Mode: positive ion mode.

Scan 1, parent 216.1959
abundant at m/z 83.0856 [C6H11+], 97.1011 [C7H13+], 163.1481 [C12H19+], 181.1586 [C12H21O+].
less abundant at m/z 81.0700 [C6H9+], 93.0698 [C7H9+], 95.0855 [C7H11+], 97.0647 [C6H9O+], 107.0855 [C8H11+], 109.1011 [C8H13+], 111.0804 [C7H11O+], 121.1011 [C9H13+], 125.0960, 198.1851 [C12H24NO+].
Assignment: Composition C12H26NO2+; not identified further. Confidence 1.00. Retention time: 528 s.

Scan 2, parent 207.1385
abundant at m/z 99.0441 [C5H7O2+], 149.0962 [C10H13O+].
less abundant at m/z 105.0700 [C8H9+], 131.0856 [C10H11+], 147.1169 [C11H15+], 207.1384 [C13H19O2+ precursor].
low abundance at m/z 93.0700 [C7H9+], 107.0856 [C8H11+], 119.0856 [C9H11+], 121.1013 [C9H13+], 161.0123, 165.1136, 171.1170 [C13H15+], 189.1275 [C13H17O+].
Assignment: Composition C13H19O2+; not identified further. Confidence 0.99. Retention time: 511 s.

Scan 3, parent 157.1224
abundant at m/z 81.0700 [C6H9+], 93.0698 [C7H9+], 95.0855 [C7H11+], 97.0648 [C6H9O+], 97.1011 [C7H13+], 121.1011 [C9H13+], 139.1116 [C9H15O+].
less abundant at m/z 79.0544 [C6H7+], 83.0492 [C5H7O+], 111.1167 [C8H15+], 115.9640, 133.9746.
low abundance at m/z 83.0857 [C6H11+], 101.0597 [C5H9O2+].
Assignment: Likely formula C9H16O2 ([M+H]+, ion C9H17O2+). Class: Lactones. Confidence 0.99. Retention time: 521 s.
Candidates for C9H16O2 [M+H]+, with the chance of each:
  31% Delta-nonalactone, CCCCC1CCCC(=O)O1
  10% -Nonanolactone, CCCCCC1CCC(=O)O1
  3% 3-Methyl-4-octanolide, CCCCC1OC(=O)CC1C
  56% none of these

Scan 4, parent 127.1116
abundant at m/z 85.0649 [C5H9O+], 127.1117 [C8H15O+ precursor].
less abundant at m/z 81.0701 [C6H9+], 84.9598, 109.1011 [C8H13+].
low abundance at m/z 81.0336, 83.0493, 85.9631, 102.9704, 109.0285.
Assignment: Composition C8H15O+; not identified further. May be an in-source fragment. Confidence 1.00. Retention time: 522 s.

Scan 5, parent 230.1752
abundant at m/z 212.1644 [C12H22NO2+].
less abundant at m/z 83.0856 [C6H11+], 149.1325 [C11H17+], 166.1590 [C11H20N+], 167.1430 [C11H19O+].
low abundance at m/z 81.0700 [C6H9+], 93.0699 [C7H9+], 95.0855, 107.0855 [C8H11+], 111.0804, 121.1011 [C9H13+], 159.1168, 184.1695 [C11H22NO+], 194.1538 [C12H20NO+].
Assignment: Likely formula C12H23NO3 ([M+H]+, ion C12H24NO3+). Confidence 0.98. Retention time: 521 s.
Candidates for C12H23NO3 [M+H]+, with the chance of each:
  21% 12-amino-12-oxododecanoic acid, NC(=O)CCCCCCCCCCC(=O)O (in silico)
  79% none of these

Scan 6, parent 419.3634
abundant at m/z 105.0699 [C8H9+], 131.0854 [C10H11+], 384.3263 [C26H42NO+].
less abundant at m/z 117.0699 [C9H9+], 145.1008 [C11H13+], 355.2999 [C25H39O+], 401.3534 [C26H45N2O+].
low abundance at m/z 81.0700 [C6H9+], 91.0541 [C7H7+], 122.0967 [C8H12N+], 159.1170 [C12H15+], 201.1639 [C15H21+], 219.1747 [C15H23O+], 367.2996.
Assignment: Likely formula C26H46N2O2 ([M+H]+, ion C26H47N2O2+). Confidence 0.85. Retention time: 538 s.

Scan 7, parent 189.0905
abundant at m/z 174.0675 [C11H10O2+•], 189.0908 [C12H13O2+ precursor].
less abundant at m/z 143.0856 [C11H11+], 161.0961 [C11H13O+], 171.0805 [C12H11O+].
low abundance at m/z 91.0548, 105.0699 [C8H9+], 117.0699, 119.0854 [C9H11+], 128.0620 [C10H8+•], 133.1013 [C10H13+], 145.1012 [C11H13+], 147.1168, 165.0213.
Assignment: Composition C12H13O2+; not identified further. Confidence 1.00. Retention time: 524 s.

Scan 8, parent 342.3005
abundant at m/z 156.1747 [C10H22N+], 168.1383 [C10H18NO+], 186.1488 [C10H20NO2+].
low abundance at m/z 81.0702, 83.0856, 95.0853, 123.1168, 140.0685, 244.2053, 324.2903.
Assignment: Composition C20H40NO3+; not identified further. Confidence 0.99. Retention time: 513 s.

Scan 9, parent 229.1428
abundant at m/z 147.1168 [C11H15+], 165.1275 [C11H17O+], 229.1432 [C12H21O4+ precursor].
less abundant at m/z 81.0700 [C6H9+], 91.0542 [C7H7+], 105.0698 [C8H9+], 119.0855 [C9H11+], 121.1012 [C9H13+], 123.1168 [C9H15+], 133.1010 [C10H13+], 157.1012 [C12H13+], 175.1118 [C12H15O+], 193.1222 [C12H17O2+].
low abundance at m/z 97.0649 [C6H9O+].
Assignment: Level 3: C12H20O4 | [M+H]+ | FA 12:2;O2 or isomer. Retention time: 537 s.

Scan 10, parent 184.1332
abundant at m/z 99.0441 [C5H7O2+], 107.0856 [C8H11+], 117.0699 [C9H9+], 135.0805 [C9H11O+], 153.0911 [C9H13O2+].
less abundant at m/z 79.0544 [C6H7+], 81.0701 [C6H9+], 83.0856 [C6H11+], 93.0698 [C7H9+], 97.0285 [C5H5O2+], 107.0492 [C7H7O+], 111.0442 [C6H7O2+], 125.0962 [C8H13O+], 184.1332 [C10H18NO2+ precursor].
Assignment: Composition C10H18NO2+; not identified further. Confidence 0.99. Retention time: 509 s.

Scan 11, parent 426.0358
abundant at m/z 156.0114 [C6H6NO2S+], 329.0257 [C10H11N5O4S2+•].
less abundant at m/z 108.0443 [C6H6NO+], 156.0808 [C11H10N+], 426.0359 [C15H16N5O4S3+ precursor].
low abundance at m/z 92.0494 [C6H6N+], 93.0573, 116.0277 [C3H6N3S+], 140.0165, 183.0917, 247.0534 [C12H11N2O2S+], 263.0478, 275.0593, 311.0144.
Assignment: Likely formula C15H15N5O4S3 ([M+H]+, ion C15H16N5O4S3+). Confidence 1.00. Retention time: 523 s.
Candidates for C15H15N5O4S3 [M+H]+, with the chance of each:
  22% Cc1nnc(NS(=O)(=O)c2ccc(NS(=O)(=O)c3ccc(N)cc3)cc2)s1 (in silico)
  78% none of these

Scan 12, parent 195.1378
abundant at m/z 121.1012 [C9H13+], 135.1167 [C10H15+], 137.0961 [C9H13O+], 177.1274 [C12H17O+], 195.1379 [C12H19O2+ precursor].
less abundant at m/z 89.0598, 93.0699 [C7H9+], 107.0855 [C8H11+], 111.0804 [C7H11O+], 119.0855 [C9H11+], 136.0473, 145.1011 [C11H13+], 149.1326 [C11H17+], 159.1168 [C12H15+].
Assignment: Composition C12H19O2+; not identified further. Confidence 1.00. Retention time: 539 s.

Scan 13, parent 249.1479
abundant at m/z 249.1474 [C15H21O3+ precursor].
less abundant at m/z 109.1011 [C8H13+], 145.1010 [C11H13+], 171.1168 [C13H15+], 173.0960 [C12H13O+], 189.1272 [C13H17O+], 191.1064 [C12H15O2+], 203.1428 [C14H19O+], 213.1275 [C15H17O+], 214.0846, 231.1376 [C15H19O2+].
low abundance at m/z 119.0853 [C9H11+], 179.1061 [C11H15O2+], 185.1324 [C14H17+].
Assignment: Likely formula C15H20O3 ([M+H]+, ion C15H21O3+). Confidence 0.91. Retention time: 529 s.
Candidates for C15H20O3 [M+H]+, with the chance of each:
  5% C=C1C(=O)OC2CC3(C)C(CCC(C)=O)C3CC12
  4% parthenolide, C=C1C(=O)OC2C1CCC(C)=CCCC1(C)OC21
  3% C=C1C(=O)OC2CC(C)C(CCC(C)=O)=CCC12
  88% none of these

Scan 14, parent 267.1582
abundant at m/z 191.1066 [C12H15O2+].
less abundant at m/z 119.0854 [C9H11+], 145.1012 [C11H13+], 161.1325 [C12H17+], 163.1117 [C11H15O+], 171.1169 [C13H15+], 189.1274 [C13H17O+], 203.1431 [C14H19O+], 207.1380 [C13H19O2+], 231.1380 [C15H19O2+], 249.1482 [C15H21O3+], 267.1576 [C15H23O4+ precursor].
low abundance at m/z 99.0440 [C5H7O2+], 221.1532 [C14H21O2+].
Assignment: Composition C15H23O4+; not identified further. Confidence 1.00. Retention time: 540 s.

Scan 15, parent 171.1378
abundant at m/z 93.0699 [C7H9+], 95.0855 [C7H11+], 97.0648 [C6H9O+], 107.0855 [C8H11+], 135.1168 [C10H15+], 153.1274 [C10H17O+].
less abundant at m/z 79.0544 [C6H7+], 81.0700 [C6H9+], 83.0856 [C6H11+], 88.9526, 89.0710, 109.1012 [C8H13+], 111.0804 [C7H11O+], 111.1168 [C8H15+].
Assignment: Likely formula C10H18O2 ([M+H]+, ion C10H19O2+). Confidence 0.96. Retention time: 539 s.
Candidates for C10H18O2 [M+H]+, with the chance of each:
  11% 3-propan-2-ylheptane-2,6-dione, CC(=O)CCC(C(C)=O)C(C)C
  8% delta-Decalactone, CCCCCC1CCCC(=O)O1
  4% decane-2,9-dione, CC(=O)CCCCCCC(C)=O
  77% none of these

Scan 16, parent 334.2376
abundant at m/z 219.1745 [C15H23O+].
less abundant at m/z 116.0706 [C5H10NO2+], 316.3008.
low abundance at m/z 168.0658, 203.1432, 316.2624.
Assignment: Likely formula C20H31NO3 ([M+H]+, ion C20H32NO3+). Class: Carboxylic acids and derivatives. Confidence 0.98. Retention time: 523 s.
Candidates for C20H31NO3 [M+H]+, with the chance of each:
  22% CC(C)(C)c1cc(CN2CCCC2C(=O)O)cc(C(C)(C)C)c1O (in silico)
  78% none of these

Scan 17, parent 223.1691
abundant at m/z 81.0700 [C6H9+], 95.0856 [C7H11+], 105.0699 [C8H9+], 107.0857 [C8H11+], 121.1013 [C9H13+], 145.1012 [C11H13+], 147.1168 [C11H15+], 165.1277 [C11H17O+], 177.1276 [C12H17O+], 187.1481 [C14H19+], 205.0493, 205.1225, 205.1588 [C14H21O+], 223.1691 [C14H23O2+ precursor].
Assignment: Composition C14H23O2+; not identified further. Confidence 1.00. Retention time: 533 s.

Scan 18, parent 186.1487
abundant at m/z 88.0757 [C4H10NO+], 186.1488 [C10H20NO2+ precursor].
less abundant at m/z 81.0700 [C6H9+], 99.0804 [C6H11O+], 109.1012 [C8H13+], 133.1011 [C10H13+], 169.1224 [C10H17O2+].
low abundance at m/z 84.9598, 85.0286, 93.0698, 107.0855 [C8H11+], 123.1169, 126.0548, 151.1120.
Assignment: Composition C10H20NO2+; not identified further. Confidence 1.00. Retention time: 516 s.

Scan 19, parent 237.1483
abundant at m/z 111.0440 [C6H7O2+].
less abundant at m/z 81.0700 [C6H9+], 83.0492 [C5H7O+], 95.0855 [C7H11+], 109.1011 [C8H13+], 119.0855 [C9H11+], 121.1012 [C9H13+], 133.1012 [C10H13+], 159.1169 [C12H15+], 173.1325 [C13H17+], 191.1429 [C13H19O+], 201.1277 [C14H17O+], 219.1382 [C14H19O2+], 237.1468 [C14H21O3+ precursor].
Assignment: Likely formula C14H20O3 ([M+H]+, ion C14H21O3+). Confidence 0.88. Retention time: 540 s.

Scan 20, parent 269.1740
abundant at m/z 191.1429 [C13H19O+], 233.1536 [C15H21O2+], 251.1639 [C15H23O3+], 269.1740 [C15H25O4+ precursor].
less abundant at m/z 133.1010 [C10H13+], 145.1011 [C11H13+], 147.1167 [C11H15+], 163.1116 [C11H15O+], 173.1324 [C13H17+], 175.1118 [C12H15O+], 187.1481 [C14H19+], 189.1273 [C13H17O+], 205.1588 [C14H21O+], 215.1431 [C15H19O+].
Assignment: Composition C15H25O4+; not identified further. Confidence 1.00. Retention time: 530 s.

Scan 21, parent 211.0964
abundant at m/z 105.0698 [C8H9+], 107.0855 [C8H11+], 109.0648 [C7H9O+], 135.0804 [C9H11O+], 137.0598 [C8H9O2+], 147.1168, 151.0755 [C9H11O2+], 151.1118, 165.1273, 175.1117, 193.1223.
less abundant at m/z 81.0700 [C6H9+], 123.1168 [C9H15+], 211.0958 [C11H15O4+ precursor].
Assignment: Likely formula C11H14O4 ([M+H]+, ion C11H15O4+). Confidence 0.91. Retention time: 528 s.
Candidates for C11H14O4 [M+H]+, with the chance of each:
  14% COc1ccc(CCC(=O)O)cc1OC
  86% none of these

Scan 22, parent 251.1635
abundant at m/z 105.0697 [C8H9+], 107.0855 [C8H11+], 109.1012 [C8H13+], 119.0855 [C9H11+], 121.1010 [C9H13+], 131.0855 [C10H11+], 145.1011 [C11H13+], 147.1169 [C11H15+], 173.1325 [C13H17+], 187.1479 [C14H19+], 191.1431 [C13H19O+], 215.1438 [C15H19O+], 233.1534 [C15H21O2+], 251.1628 [C15H23O3+ precursor].
Assignment: Composition C15H23O3+; not identified further. Confidence 1.00. Possibly an in-source product of scan 20. Retention time: 529 s.

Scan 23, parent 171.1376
abundant at m/z 93.0699 [C7H9+], 95.0855 [C7H11+], 97.0648 [C6H9O+], 107.0855 [C8H11+], 109.1012 [C8H13+], 135.1167 [C10H15+], 153.1273 [C10H17O+].
less abundant at m/z 79.0544 [C6H7+], 81.0700 [C6H9+], 83.0856 [C6H11+], 88.9526, 89.0709, 111.0804 [C7H11O+], 111.1168 [C8H15+].
Assignment: Likely formula C10H18O2 ([M+H]+, ion C10H19O2+). Class: Lactones. Confidence 0.96. Retention time: 519 s.

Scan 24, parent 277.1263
abundant at m/z 157.0496 [C7H9O4+].
less abundant at m/z 129.0182 [C5H5O4+], 133.0495 [C5H9O4+].
low abundance at m/z 105.0182 [C3H5O4+], 115.0390 [C5H7O3+], 139.0025, 157.0148, 199.0502, 203.0912 [C9H15O5+].
Assignment: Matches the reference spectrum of Triethyl citrate. Formula C12H20O7, ion [M+H]+, structure CCOC(=O)CC(O)(CC(=O)OCC)C(=O)OCC. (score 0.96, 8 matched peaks). Retention time: 539 s.

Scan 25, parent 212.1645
abundant at m/z 83.0856 [C6H11+], 149.1325 [C11H17+], 166.1590 [C11H20N+], 212.1645 [C12H22NO2+ precursor].
less abundant at m/z 81.0700 [C6H9+], 93.0699 [C7H9+], 95.0855 [C7H11+], 97.0648 [C6H9O+], 107.0855 [C8H11+], 111.0804 [C7H11O+], 121.1011 [C9H13+], 159.1169 [C12H15+], 167.1430 [C11H19O+], 184.1696 [C11H22NO+].
Assignment: Composition C12H22NO2+; not identified further. Confidence 1.00. Retention time: 521 s.

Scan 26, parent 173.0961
abundant at m/z 145.1012 [C11H13+], 173.0961 [C12H13O+ precursor].
less abundant at m/z 155.0855 [C12H11+], 158.0727 [C11H10O+•].
low abundance at m/z 105.0698 [C8H9+], 109.1012, 117.0698 [C9H9+], 122.0192, 129.0697, 130.0777, 131.0855, 150.0141, 153.0698.
Assignment: Composition C12H13O+; not identified further. Confidence 0.99. Retention time: 513 s.

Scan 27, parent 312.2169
abundant at m/z 121.1011 [C9H13+], 213.1637 [C16H21+], 231.1743 [C16H23O+], 241.1584 [C17H21O+], 259.1689 [C17H23O2+], 277.1792 [C17H25O3+].
less abundant at m/z 81.0700 [C6H9+], 93.0698 [C7H9+], 95.0855 [C7H11+], 133.1011 [C10H13+], 135.1167 [C10H15+], 276.1953 [C17H26NO2+], 289.0729, 294.2784.
Assignment: Composition C17H30NO4+; not identified further. Confidence 0.99. Retention time: 542 s.

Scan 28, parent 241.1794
abundant at m/z 81.0699 [C6H9+], 93.0700 [C7H9+], 95.0855 [C7H11+], 107.0854 [C8H11+], 109.1012 [C8H13+], 121.1012 [C9H13+], 135.1167 [C10H15+], 137.0959 [C9H13O+], 195.1381 [C12H19O2+], 205.1227, 205.1584 [C14H21O+], 223.1338, 223.1692 [C14H23O2+], 241.1782 [C14H25O3+ precursor].
Assignment: Likely formula C14H24O3 ([M+H]+, ion C14H25O3+). Confidence 0.90. Retention time: 515 s.

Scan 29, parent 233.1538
abundant at m/z 173.1325 [C13H17+], 209.9515, 215.1434 [C15H19O+], 233.1533 [C15H21O2+ precursor].
less abundant at m/z 105.0698 [C8H9+], 119.0856 [C9H11+], 131.0855 [C10H11+], 145.1011 [C11H13+], 171.1168 [C13H15+], 173.0963 [C12H13O+], 186.9356, 187.1483 [C14H19+], 191.1428 [C13H19O+], 197.1322 [C15H17+].
Assignment: Composition C15H21O2+; not identified further. Confidence 1.00. Retention time: 527 s.

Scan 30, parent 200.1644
abundant at m/z 81.0700 [C6H9+], 85.0648 [C5H9O+], 95.0855 [C7H11+], 128.9507, 146.9613, 147.1168 [C11H15+], 165.1274 [C11H17O+].
less abundant at m/z 105.0699 [C8H9+], 119.0856 [C9H11+], 123.1168 [C9H15+], 135.9454, 153.9559, 158.9614, 183.1379 [C11H19O2+].
Assignment: Composition C11H22NO2+; not identified further. Confidence 0.96. Retention time: 520 s.
